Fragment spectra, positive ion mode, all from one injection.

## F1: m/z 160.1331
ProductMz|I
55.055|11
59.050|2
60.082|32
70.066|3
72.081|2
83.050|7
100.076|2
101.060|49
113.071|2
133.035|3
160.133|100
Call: Composition C8H18NO2+; not identified further. Retention time: 0.3 min.
Peaks: 160.133: C8H18NO2+ precursor; 101.060: C5H9O2+ loss of C3H9N; 100.076: C5H10NO+ loss of C3H8O; 83.050: C5H7O+ loss of C3H11NO; 72.081: C4H10N+ loss of C4H8O2; 70.066: C4H8N+ loss of C4H10O2; 60.082: C3H10N+; 59.050: C3H7O+; 55.055: C4H7+

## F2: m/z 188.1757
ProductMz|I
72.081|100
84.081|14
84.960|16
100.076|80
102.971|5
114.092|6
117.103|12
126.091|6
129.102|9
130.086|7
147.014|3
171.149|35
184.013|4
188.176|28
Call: Putatively N1-Acetylspermidine (C9H21N3O, [M+H]+): O=C(C)NCCCNCCCCN Isomers are not excluded. (Organic acids and derivatives > Carboximidic acids and derivatives). Retention time: 0.3 min.
Peaks: 188.176: C9H22N3O+ precursor; 171.149: C9H19N2O+ loss of NH3; 129.102: C6H13N2O+ (piece *CNCCCNC(C)=O); 117.103: C5H13N2O+ (piece *NCCCNC(C)=O); 114.092: C6H12NO+ loss of C3H10N2; 100.076: C5H10NO+ (piece *CCCNC(C)=O); 84.081: C5H10N+; 72.081: C4H10N+ (piece *CCCCN)

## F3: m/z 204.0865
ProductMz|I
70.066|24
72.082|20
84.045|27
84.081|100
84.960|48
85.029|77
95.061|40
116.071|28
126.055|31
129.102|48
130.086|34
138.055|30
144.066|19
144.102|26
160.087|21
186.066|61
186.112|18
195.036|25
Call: Composition C8H14NO5+; not identified further. Retention time: 0.3 min.
Peaks: 144.066: C6H10NO3+ loss of C2H4O2; 138.055: C7H8NO2+ loss of CH6O3; 130.086: C6H12NO2+ loss of C2H2O3; 126.055: C6H8NO2+ loss of C2H6O3; 116.071: C5H10NO2+ loss of C3H4O3; 85.029: C4H5O2+; 84.081: C5H10N+; 84.045: C4H6NO+; 72.082: C4H10N+; 70.066: C4H8N+

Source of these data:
Source: Rattus norvegicus
Acquired on: Q Exactive
Time: time point 4
Strain: Sprague Dawley
Method: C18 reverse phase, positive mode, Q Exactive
Latitude and longitude as deposited: 42.06 N, 87.67 W
Material: feces
Extract: methanol-water methanol-water (1:1)
Sleep: sleep deprivation
Treatment: control diet
Study: ONR Primary - Stool and Plasma
